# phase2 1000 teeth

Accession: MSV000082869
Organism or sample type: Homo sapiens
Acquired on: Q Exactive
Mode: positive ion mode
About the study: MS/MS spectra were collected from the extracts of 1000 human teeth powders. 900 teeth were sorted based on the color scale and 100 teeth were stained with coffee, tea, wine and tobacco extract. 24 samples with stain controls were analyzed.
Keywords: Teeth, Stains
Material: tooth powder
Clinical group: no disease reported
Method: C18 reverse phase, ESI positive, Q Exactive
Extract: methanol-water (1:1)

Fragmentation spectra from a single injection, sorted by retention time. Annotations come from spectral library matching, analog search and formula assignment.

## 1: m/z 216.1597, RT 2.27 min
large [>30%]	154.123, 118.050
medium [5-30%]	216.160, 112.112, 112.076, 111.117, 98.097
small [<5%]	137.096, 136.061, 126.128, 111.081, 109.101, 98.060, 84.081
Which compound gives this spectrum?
Composition C11H22NO3+; not identified further. Confidence 0.99.
Peaks:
216.160: precursor
154.123: C9H16NO+ loss of C2H6O2
118.050: C4H8NO3+ loss of C7H14
112.112: C7H14N+
112.076: C6H10NO+
111.117: C8H15+
111.081: C7H11O+
98.097: C6H12N+

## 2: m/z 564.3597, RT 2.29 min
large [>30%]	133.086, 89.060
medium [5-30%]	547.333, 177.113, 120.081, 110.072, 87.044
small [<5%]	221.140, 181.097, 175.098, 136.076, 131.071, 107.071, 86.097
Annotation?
Level 3: C24H50O13 | [M+NH4]+ | dodecaethylene glycol or isomer | OCCOCCOCCOCCOCCOCCOCCOCCOCCOCCOCCOCCO. Class: Organic oxygen compounds / Organooxygen compounds.
Peaks:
547.333: C24H51O13+ loss of NH3
177.113: C8H17O4+
133.086: C6H13O3+
131.071: C6H11O3+
89.060: C4H9O2+
87.044: C4H7O2+

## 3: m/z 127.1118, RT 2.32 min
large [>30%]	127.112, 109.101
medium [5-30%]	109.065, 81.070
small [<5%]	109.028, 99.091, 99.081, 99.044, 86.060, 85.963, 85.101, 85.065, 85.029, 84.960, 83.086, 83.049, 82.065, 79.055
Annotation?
C8H15O+; most likely C8H14O as [M+H]+. No structure assigned. Class: Organooxygen compounds. Confidence 0.95.
Peaks:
127.112: precursor
109.101: C8H13+ loss of H2O
85.065: C5H9O+ loss of C3H6
83.086: C6H11+ loss of C2H4O
83.049: C5H7O+ loss of C3H8
81.070: C6H9+ loss of C2H6O
79.055: C6H7+ loss of C2H8O
Structure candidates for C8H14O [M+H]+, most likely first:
0.35 sulcatone, CC(=O)CCC=C(C)C
0.15 oct-4-en-2-one, CCCC=CCC(C)=O
0.06 5-Methyl-5-hepten-2-one, CC=C(C)CCC(C)=O
0.04 5-Octenal, CCC=CCCCC=O
0.40 none of these

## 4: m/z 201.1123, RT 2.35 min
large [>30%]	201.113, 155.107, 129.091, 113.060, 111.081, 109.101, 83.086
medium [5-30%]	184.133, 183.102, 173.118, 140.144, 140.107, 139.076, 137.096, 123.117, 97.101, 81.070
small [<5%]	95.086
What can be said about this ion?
Composition C10H17O4+; not identified further. Possibly formed in the source. Confidence 1.00.
Peaks:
201.113: precursor
183.102: C10H15O3+ loss of H2O
173.118: C9H17O3+ loss of CO
155.107: C9H15O2+ loss of CH2O2
139.076: C8H11O2+ loss of C2H6O2
137.096: C9H13O+ loss of CH2O2 + H2O
129.091: C7H13O2+ loss of C3H4O2
123.117: C9H15+ loss of CH2O4
113.060: C6H9O2+ loss of C4H8O2
111.081: C7H11O+ loss of C3H6O3
109.101: C8H13+ loss of C2H4O4
97.101: C7H13+
95.086: C7H11+
83.086: C6H11+
81.070: C6H9+

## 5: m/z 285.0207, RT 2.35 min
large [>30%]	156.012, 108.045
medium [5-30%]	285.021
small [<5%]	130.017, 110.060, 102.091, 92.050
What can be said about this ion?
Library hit: Sulfachloropyridazine; C10H9ClN4O2S; [M+H]+; n1nc(Cl)ccc1NS(=O)(=O)c1ccc(N)cc1. (Benzene and substituted derivatives).
Peaks:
285.021: precursor
156.012: C6H6NO2S+ from *S(=O)(=O)c1ccc(N)cc1
130.017: C4H5ClN3+ from *Nc1ccc(Cl)nn1
110.060: C6H8NO+
108.045: C6H6NO+
92.050: C6H6N+ from *c1ccc(N)cc1

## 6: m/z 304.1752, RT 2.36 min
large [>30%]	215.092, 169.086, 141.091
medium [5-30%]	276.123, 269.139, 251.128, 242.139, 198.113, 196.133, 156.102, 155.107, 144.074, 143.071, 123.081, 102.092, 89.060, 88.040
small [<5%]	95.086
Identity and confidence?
Composition C14H26NO6+; not identified further. Confidence 0.98.
Peaks:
269.139: C14H21O5+ loss of H2O + NH3
251.128: C14H19O4+ loss of 2 H2O + NH3
242.139: C12H20NO4+ loss of C2H6O2
215.092: C10H15O5+ loss of C4H11NO
198.113: C10H16NO3+
196.133: C11H18NO2+
169.086: C9H13O3+
156.102: C8H14NO2+
155.107: C9H15O2+
143.071: C7H11O3+
141.091: C8H13O2+
123.081: C8H11O+
95.086: C7H11+
89.060: C4H9O2+

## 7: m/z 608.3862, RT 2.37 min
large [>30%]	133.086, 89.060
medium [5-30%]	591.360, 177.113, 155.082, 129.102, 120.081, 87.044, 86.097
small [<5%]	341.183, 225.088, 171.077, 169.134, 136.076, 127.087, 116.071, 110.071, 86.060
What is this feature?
[M+NH4]+ of C26H54O14: HO-PEG13-OH, OCCOCCOCCOCCOCCOCCOCCOCCOCCOCCOCCOCCOCCO. Class: Organooxygen compounds. Confidence 0.93.
Peaks:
591.360: C26H55O14+ loss of NH3
177.113: C8H17O4+ from *CCOCCOCCOCCO
133.086: C6H13O3+ from *CCOCCOCCO
89.060: C4H9O2+ from *CCOCCO
87.044: C4H7O2+
Structure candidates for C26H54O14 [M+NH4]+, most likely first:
0.93 HO-PEG13-OH, OCCOCCOCCOCCOCCOCCOCCOCCOCCOCCOCCOCCOCCO
0.07 none of these

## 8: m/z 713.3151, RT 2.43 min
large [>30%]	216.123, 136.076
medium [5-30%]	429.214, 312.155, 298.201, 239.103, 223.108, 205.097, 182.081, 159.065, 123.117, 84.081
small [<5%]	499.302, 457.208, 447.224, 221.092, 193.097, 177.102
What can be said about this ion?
C34H45N6O11+; most likely C34H44N6O11 as [M+H]+. No structure assigned. Class: Polypeptides. Confidence 0.90.
Peaks:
312.155: C14H22N3O5+
298.201: C16H28NO4+
239.103: C11H15N2O4+
223.108: C11H15N2O3+
221.092: C11H13N2O3+
216.123: C10H18NO4+
205.097: C11H13N2O2+
193.097: C10H13N2O2+
182.081: C9H12NO3+
177.102: C10H13N2O+
159.065: C7H11O4+
136.076: C8H10NO+
123.117: C9H15+
84.081: C5H10N+
Structure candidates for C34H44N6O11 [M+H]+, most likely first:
0.14 CC(C)CC(NC(=O)C1CCC(=O)N1)C(=O)NC(CO)C(=O)NC(Cc1ccc(O)cc1)C(=O)NCC(=O)NC(Cc1ccc(O)cc1)C(=O)O (in silico)
0.04 CCC(C)C(NC(=O)C1CCC(=O)N1)C(=O)NC(CO)C(=O)NC(Cc1ccc(O)cc1)C(=O)NCC(=O)NC(Cc1ccc(O)cc1)C(=O)O (in silico)
0.82 none of these
